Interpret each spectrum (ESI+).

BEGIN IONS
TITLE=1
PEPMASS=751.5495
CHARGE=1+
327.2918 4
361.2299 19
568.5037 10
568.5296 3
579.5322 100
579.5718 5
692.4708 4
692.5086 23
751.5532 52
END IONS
Likely formula C40H79O10P ([M+H]+, ion C40H80O10P+). Class: Glycerophospholipids. RT = 365 s.
Peak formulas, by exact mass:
327.2918 = C20H39O3+
579.5322 = C37H71O4+
579.5718 = C38H75O3+
751.5532 = C40H80O10P+ precursor

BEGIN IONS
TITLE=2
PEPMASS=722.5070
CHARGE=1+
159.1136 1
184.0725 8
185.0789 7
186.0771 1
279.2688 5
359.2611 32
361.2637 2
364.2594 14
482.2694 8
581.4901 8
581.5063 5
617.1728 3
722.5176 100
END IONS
Ion formula C41H73NO7P+; adduct and structure open. Class: Glycerophospholipids. RT = 380 s.
Peak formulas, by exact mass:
184.0725 = C5H15NO4P+
279.2688 = C19H35O+
364.2594 = C18H39NO4P+
482.2694 = C25H41NO6P+
581.5063 = C36H70O3P+
722.5176 = C41H73NO7P+ precursor

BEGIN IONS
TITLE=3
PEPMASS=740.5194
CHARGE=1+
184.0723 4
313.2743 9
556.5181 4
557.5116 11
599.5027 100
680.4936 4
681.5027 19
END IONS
[M+H]+ of PE 36:4, C41H74NO8P (rule-based lipid annotation). RT = 383 s.
Peak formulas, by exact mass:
313.2743 = C19H37O3+
557.5116 = C34H69O5+
599.5027 = C39H67O4+

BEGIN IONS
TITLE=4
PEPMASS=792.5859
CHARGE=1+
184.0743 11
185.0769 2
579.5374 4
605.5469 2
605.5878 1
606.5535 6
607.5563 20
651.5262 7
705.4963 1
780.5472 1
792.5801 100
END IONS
Lipid: PC O-38:6 (C46H82NO7P, [M+H]+). RT = 389 s.
Peak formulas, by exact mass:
184.0743 = C5H15NO4P+
579.5374 = C37H71O4+

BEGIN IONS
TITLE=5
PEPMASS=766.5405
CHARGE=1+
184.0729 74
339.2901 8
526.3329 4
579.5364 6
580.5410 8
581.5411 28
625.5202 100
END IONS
Ion formula C43H77NO8P+; adduct and structure open. Class: Glycerophospholipids. RT = 391 s.
Peak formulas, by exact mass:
184.0729 = C5H15NO4P+
339.2901 = C21H39O3+
579.5364 = C37H71O4+
625.5202 = C41H69O4+

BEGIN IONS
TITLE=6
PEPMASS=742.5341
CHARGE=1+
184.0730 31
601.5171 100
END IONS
Ion formula C41H77NO8P+; adduct and structure open. Class: Glycerophospholipids. RT = 393 s.
Peak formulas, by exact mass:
184.0730 = C5H15NO4P+
601.5171 = C39H69O4+

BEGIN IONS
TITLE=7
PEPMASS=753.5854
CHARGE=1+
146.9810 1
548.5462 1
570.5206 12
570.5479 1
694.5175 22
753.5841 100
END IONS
Lipid SM 36:1;O2 (C41H83N2O6P, [M+Na]+); chains and positions are not fixed. RT = 397 s.
Peak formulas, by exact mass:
694.5175 = C38H74NNaO6P+ loss of C3H9N
753.5841 = C41H83N2NaO6P+ precursor

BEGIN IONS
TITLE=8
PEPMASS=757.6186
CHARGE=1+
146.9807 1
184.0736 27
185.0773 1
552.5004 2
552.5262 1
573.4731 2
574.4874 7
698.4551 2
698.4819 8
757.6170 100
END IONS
Lipid SM 38:2;O2 (C43H85N2O6P, [M+H]+); chains and positions are not fixed. RT = 407 s.
Peak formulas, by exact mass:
184.0736 = C5H15NO4P+
573.4731 = C32H66N2O4P+
757.6170 = C43H86N2O6P+ precursor

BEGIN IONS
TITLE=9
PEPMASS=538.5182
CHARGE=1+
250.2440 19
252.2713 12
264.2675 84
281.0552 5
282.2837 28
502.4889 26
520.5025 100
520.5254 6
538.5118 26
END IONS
Cer 18:1;O2/16:0, C34H67NO3, [M+H]+ (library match). Belongs to ceramide. RT = 411 s.
Peak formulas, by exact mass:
264.2675 = C18H34N+

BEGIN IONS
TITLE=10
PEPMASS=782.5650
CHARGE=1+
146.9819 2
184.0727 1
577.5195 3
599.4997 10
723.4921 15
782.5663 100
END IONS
Lipid PC 34:1 (C42H82NO8P, [M+Na]+); chains and positions are not fixed. RT = 412 s.
Peak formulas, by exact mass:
146.9819 = C2H5NaO4P+
723.4921 = C39H73NaO8P+ loss of C3H9N
782.5663 = C42H82NNaO8P+ precursor

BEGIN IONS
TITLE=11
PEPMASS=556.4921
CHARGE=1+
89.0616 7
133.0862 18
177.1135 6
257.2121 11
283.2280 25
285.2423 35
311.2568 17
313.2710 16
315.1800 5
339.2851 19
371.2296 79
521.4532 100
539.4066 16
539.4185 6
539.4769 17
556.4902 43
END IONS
[M+NH4]+ of DG 30:1, C33H62O5 (rule-based lipid annotation). RT = 413 s.
Peak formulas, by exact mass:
257.2121 = C15H29O3+
283.2280 = C17H31O3+
285.2423 = C17H33O3+
311.2568 = C19H35O3+
556.4902 = C33H66NO5+ precursor

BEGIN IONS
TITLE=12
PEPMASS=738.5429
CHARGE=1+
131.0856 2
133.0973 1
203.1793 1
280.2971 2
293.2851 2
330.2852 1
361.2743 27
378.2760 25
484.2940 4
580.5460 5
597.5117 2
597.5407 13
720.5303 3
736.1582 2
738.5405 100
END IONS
Ion formula C42H77NO7P+; adduct and structure open. Class: Glycerophospholipids. RT = 416 s.
Peak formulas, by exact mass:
131.0856 = C10H11+
293.2851 = C20H37O+
361.2743 = C23H37O3+
378.2760 = C19H41NO4P+
484.2940 = C26H45O6P+•
580.5460 = C40H70NO+
720.5303 = C42H75NO6P+ loss of H2O
738.5405 = C42H77NO7P+ precursor

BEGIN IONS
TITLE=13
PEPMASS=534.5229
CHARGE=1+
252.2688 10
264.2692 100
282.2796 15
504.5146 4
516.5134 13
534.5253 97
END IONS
Ion formula C35H68NO2+; adduct and structure open. Class: Sphingolipids. RT = 428 s.
Peak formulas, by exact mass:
252.2688 = C17H34N+
264.2692 = C18H34N+
282.2796 = C18H36NO+
516.5134 = C35H66NO+ loss of H2O
534.5253 = C35H68NO2+ precursor

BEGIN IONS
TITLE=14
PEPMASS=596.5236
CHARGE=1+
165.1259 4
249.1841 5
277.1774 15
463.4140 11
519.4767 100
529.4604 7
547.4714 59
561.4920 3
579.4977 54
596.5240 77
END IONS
Ion formula probably C36H70NO5+. RT = 434 s.
Peak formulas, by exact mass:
249.1841 = C16H25O2+
463.4140 = C30H55O3+
519.4767 = C34H63O3+ loss of C2H7NO2
529.4604 = C35H61O3+ loss of CH9NO2
547.4714 = C35H63O4+ loss of CH7NO
579.4977 = C36H67O5+ loss of NH3
596.5240 = C36H70NO5+ precursor

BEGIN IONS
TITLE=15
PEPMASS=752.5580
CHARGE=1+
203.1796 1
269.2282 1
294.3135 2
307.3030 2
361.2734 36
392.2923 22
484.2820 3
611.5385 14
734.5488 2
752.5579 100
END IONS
Lipid PE O-38:5 (C43H78NO7P, [M+H]+); chains and positions are not fixed. RT = 437 s.
Peak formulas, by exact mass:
361.2734 = C23H37O3+
392.2923 = C20H43NO4P+
484.2820 = C25H43NO6P+
611.5385 = C41H71O3+
734.5488 = C43H77NO6P+ loss of H2O
752.5579 = C43H79NO7P+ precursor

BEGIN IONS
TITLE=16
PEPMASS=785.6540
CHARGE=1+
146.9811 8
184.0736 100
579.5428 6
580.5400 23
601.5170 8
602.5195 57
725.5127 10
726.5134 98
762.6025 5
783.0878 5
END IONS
Lipid SM 40:2;O2 (C45H89N2O6P, [M+H]+); chains and positions are not fixed. RT = 438 s.
Peak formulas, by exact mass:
184.0736 = C5H15NO4P+
579.5428 = C36H71N2O3+

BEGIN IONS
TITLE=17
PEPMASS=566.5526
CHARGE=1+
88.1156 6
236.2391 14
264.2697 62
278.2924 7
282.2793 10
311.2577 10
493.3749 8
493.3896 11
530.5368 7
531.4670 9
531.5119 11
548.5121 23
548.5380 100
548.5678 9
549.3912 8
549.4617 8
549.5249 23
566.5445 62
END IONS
[M+H]+ of Cer 18:1;O2/18:0, C36H71NO3 (rule-based lipid annotation). RT = 447 s.
Peak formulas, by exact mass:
236.2391 = C16H30N+
264.2697 = C18H34N+
282.2793 = C18H36NO+
311.2577 = C19H35O3+
531.5119 = C36H67O2+ loss of H2O + NH3
548.5380 = C36H70NO2+ loss of H2O
549.5249 = C36H69O3+ loss of NH3

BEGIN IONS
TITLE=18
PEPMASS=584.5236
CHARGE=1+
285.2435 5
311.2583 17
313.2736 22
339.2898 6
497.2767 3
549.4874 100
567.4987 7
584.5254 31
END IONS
DG 16:0_16:1, C35H66O5, [M+NH4]+; diacylglycerol by its class-specific fragments. RT = 449 s.
Peak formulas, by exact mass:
285.2435 = C17H33O3+
311.2583 = C19H35O3+
313.2736 = C19H37O3+
339.2898 = C21H39O3+
549.4874 = C35H65O4+ loss of H2O + NH3
567.4987 = C35H67O5+ loss of NH3
584.5254 = C35H70NO5+ precursor

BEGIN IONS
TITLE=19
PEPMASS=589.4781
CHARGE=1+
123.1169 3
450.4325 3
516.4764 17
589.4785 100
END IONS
Ion formula probably C35H66NaO5+. RT = 450 s.
Peak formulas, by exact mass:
123.1169 = C9H15+
589.4785 = C35H66NaO5+ precursor

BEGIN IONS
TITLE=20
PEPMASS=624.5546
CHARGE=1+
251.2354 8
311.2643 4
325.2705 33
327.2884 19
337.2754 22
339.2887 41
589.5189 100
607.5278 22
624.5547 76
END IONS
[M+NH4]+ of DG 35:2, C38H70O5 (rule-based lipid annotation). RT = 468 s.
Peak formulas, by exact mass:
327.2884 = C20H39O3+
337.2754 = C21H37O3+
339.2887 = C21H39O3+
589.5189 = C38H69O4+ loss of H2O + NH3
607.5278 = C38H71O5+ loss of NH3
624.5547 = C38H74NO5+ precursor

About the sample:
Species: Homo sapiens
Study design: Study of how chronic exercise training and an acute exercise session affect metabolic risk factors and adipose tissue in overweight adults. Adipose tissue was sampled before and one hour after a 1 h exercise session. Pooled plasma, lipid standards and experiment pools serve as controls.
Material: subcutaneous adipose tissue
Treatment: one hour after acute exercise
Method: QTOF positive mode
Dataset: Metabolomics Workbench ST000777 - GNPS - Metabolic Adaptations to Chronic and Acute Exercise in Overweight Adults (ATX-Study) preliminary data
Accession: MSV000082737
